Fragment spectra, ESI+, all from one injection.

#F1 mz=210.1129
67.055	7 = C5H7+
85.065	7 = C5H9O+
87.044	17 = C4H7O2+
93.070	6 = C7H9+
95.049	9 = C6H7O+
95.086	11 = C7H11+
99.044	12 = C5H7O2+
99.081	7 = C6H11O+
105.034	69 = C7H5O+
105.070	8 = C8H9+
109.065	16 = C7H9O+
109.101	13 = C8H13+
113.964	9
123.081	13 = C8H11O+
133.101	8 = C10H13+
135.117	10 = C10H15+
137.060	13 = C8H9O2+
147.117	8
149.060	100 = C9H9O2+
151.039	22 = C8H7O3+
153.091	7 = C9H13O2+
167.070	7 = C9H11O3+
175.112	8
179.071	7 = C10H11O3+
192.102	13 = C11H14NO2+
193.123	10
193.930	10
210.113	49 = C11H16NO3+ precursor
Result: The ion is C11H16NO3+. Likely class: Benzene and substituted derivatives. Confidence 0.99. Eluted at 9.3 min.
Possible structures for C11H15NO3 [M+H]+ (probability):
- 0.42 N,N-bis(2-hydroxyethyl)benzamide, O=C(c1ccccc1)N(CCO)CCO
- 0.58 other

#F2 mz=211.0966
57.034	10 = C3H5O+
69.070	8 = C5H9+
81.070	11 = C6H9+
85.065	9 = C5H9O+
87.044	13 = C4H7O2+
89.060	12 = C4H9O2+
93.070	10 = C7H9+
95.086	11 = C7H11+
99.044	17 = C5H7O2+
105.034	53 = C7H5O+
105.070	9 = C8H9+
106.037	9
107.086	9 = C8H11+
109.065	15 = C7H9O+
113.964	12
123.081	12 = C8H11O+
125.060	8 = C7H9O2+
133.086	9
133.102	8 = C10H13+
135.117	12
149.060	100 = C9H9O2+
150.063	12
151.039	16 = C8H7O3+
151.112	14
167.070	8 = C9H11O3+
192.102	10
193.931	13
195.123	14
Result: C11H15O4+; most likely C11H14O4 as [M+H]+. No structure assigned. Likely class: Benzene and substituted derivatives. Confidence 0.99. Eluted at 9.4 min.
Possible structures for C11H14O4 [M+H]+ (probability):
- 0.42 2-(2-Hydroxyethoxy)ethyl benzoate, O=C(OCCOCCO)c1ccccc1
- 0.58 other

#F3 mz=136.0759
55.935	21
59.050	6 = C3H7O+
67.055	15 = C5H7+
73.065	25
79.054	6 = C6H7+
80.050	7 = C5H6N+
81.070	22 = C6H9+
89.964	13
90.948	13
91.054	100 = C7H7+
92.058	5
94.065	6 = C6H8N+
95.049	7 = C6H7O+
95.086	11
107.086	5
108.081	5 = C7H10N+
109.065	23 = C7H9O+
109.076	13
110.060	31 = C6H8NO+
110.917	5
111.968	7
113.047	6
120.024	5
120.045	12 = C7H6NO+
121.029	5
122.036	6
128.951	18
136.076	81 = C8H10NO+ precursor
Result: The ion is C8H10NO+. Confidence 0.99. Eluted at 9.4 min.

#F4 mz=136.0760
55.935	22
59.050	7 = C3H7O+
73.065	36
79.054	6 = C6H7+
80.050	8 = C5H6N+
81.070	22 = C6H9+
82.065	6 = C5H8N+
85.052	6
89.060	10
89.964	17
90.948	6
91.054	96 = C7H7+
92.058	8
92.956	5
93.070	10 = C7H9+
94.065	8 = C6H8N+
95.049	8 = C6H7O+
95.061	8
95.086	10
109.065	20 = C7H9O+
109.076	7
109.101	7
110.060	35 = C6H8NO+
118.065	10 = C8H8N+
119.050	8 = C8H7O+
122.036	6
128.951	33
136.076	100 = C8H10NO+ precursor
Result: The ion is C8H10NO+. Confidence 0.98. Eluted at 9.6 min.

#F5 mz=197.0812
69.034	14 = C4H5O+
73.029	35 = C3H5O2+
85.029	100 = C4H5O2+
95.049	10 = C6H7O+
97.029	16 = C5H5O2+
97.065	12 = C6H9O+
99.044	10 = C5H7O2+
107.086	11 = C8H11+
109.101	9 = C8H13+
111.985	15
125.060	31 = C7H9O2+
126.956	17
127.039	54 = C6H7O3+
129.979	12
132.959	9
137.060	11 = C8H9O2+
137.096	11
145.050	38 = C6H9O4+
151.039	51 = C8H7O3+
155.070	11 = C8H11O3+
155.974	28
158.003	10
173.985	12
174.985	9
179.071	23 = C10H11O3+
179.107	9
181.086	9
197.081	15 = C10H13O4+ precursor
Result: Level 4: C10H12O4 | [M+H]+. Eluted at 9.7 min.

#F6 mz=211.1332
71.049	10 = C4H7O+
81.070	15 = C6H9+
85.065	11 = C5H9O+
88.076	9
89.060	15
93.070	10 = C7H9+
95.086	15 = C7H11+
99.044	11 = C5H7O2+
105.034	57 = C7H5O+
105.070	13 = C8H9+
107.086	11 = C8H11+
109.065	12 = C7H9O+
109.101	13 = C8H13+
113.964	10
121.101	13 = C9H13+
123.081	12 = C8H11O+
125.060	10 = C7H9O2+
133.102	9 = C10H13+
135.117	8 = C10H15+
149.060	100 = C9H9O2+
151.039	9
151.075	11 = C9H11O2+
153.091	19 = C9H13O2+
154.063	8
167.070	15 = C9H11O3+
177.091	12 = C11H13O2+
195.124	8
211.134	10 = C12H19O3+ precursor
Result: The ion is C12H19O3+. Confidence 1.00. Eluted at 9.8 min.

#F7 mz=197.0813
69.034	16 = C4H5O+
73.029	39 = C3H5O2+
81.070	12 = C6H9+
85.029	100 = C4H5O2+
95.086	22 = C7H11+
97.028	16 = C5H5O2+
97.065	11 = C6H9O+
99.044	13 = C5H7O2+
109.101	10 = C8H13+
111.985	15
113.964	13
123.081	14 = C8H11O+
125.003	16
125.060	23 = C7H9O2+
126.956	15
127.039	52 = C6H7O3+
127.979	12
137.060	15 = C8H9O2+
139.076	10 = C8H11O2+
145.050	36 = C6H9O4+
151.039	61 = C8H7O3+
151.112	13
155.975	34
163.086	11
173.985	17
179.071	24 = C10H11O3+
179.107	12
197.081	12 = C10H13O4+ precursor
Result: Formula only (level 4): C10H12O4, [M+H]+. Eluted at 9.9 min.

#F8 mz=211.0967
86.096	7
87.044	8 = C4H7O2+
89.060	9 = C4H9O2+
95.086	11 = C7H11+
99.044	13 = C5H7O2+
105.034	56 = C7H5O+
105.070	11 = C8H9+
107.086	11 = C8H11+
109.065	15 = C7H9O+
109.101	13 = C8H13+
111.044	9 = C6H7O2+
113.060	8 = C6H9O2+
121.065	7 = C8H9O+
123.081	8 = C8H11O+
123.117	7 = C9H15+
133.086	10
135.081	9 = C9H11O+
137.060	7 = C8H9O2+
147.117	9
149.060	100 = C9H9O2+
151.039	12 = C8H7O3+
151.112	10
153.091	12 = C9H13O2+
167.071	8 = C9H11O3+
169.085	8
192.102	10
193.123	11
195.102	10
Result: C11H15O4+; most likely C11H14O4 as [M+H]+. No structure assigned. Likely class: Benzene and substituted derivatives. Confidence 0.99. Eluted at 9.9 min.
Possible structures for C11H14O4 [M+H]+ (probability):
- 0.42 2-(2-Hydroxyethoxy)ethyl benzoate, O=C(OCCOCCO)c1ccccc1
- 0.58 other

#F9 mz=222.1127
58.066	55 = C3H8N+
59.073	5
60.081	7 = C3H10N+
79.054	5 = C6H7+
91.054	15 = C7H7+
93.070	17 = C7H9+
111.968	6
113.964	55
119.049	57 = C8H7O+
120.053	5
121.065	10 = C8H9O+
131.975	9
135.044	11 = C8H7O2+
137.965	5
141.959	51
155.975	20
156.983	8
159.969	28
163.039	14 = C9H7O3+
165.055	24 = C9H9O3+
174.993	4
177.957	11
178.123	51 = C11H16NO+
179.126	4
182.962	5
182.985	4
200.973	17
222.113	100 = C12H16NO3+ precursor
Result: The ion is C12H16NO3+. Confidence 1.00. Eluted at 9.9 min.

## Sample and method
Organism or sample type: Homo sapiens
Acquired on: Q Exactive
Study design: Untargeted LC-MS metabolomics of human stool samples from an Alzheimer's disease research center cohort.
Material: stool
Title: U19 Stanford ADRC Samples
Keywords: metabolomics, stool samples
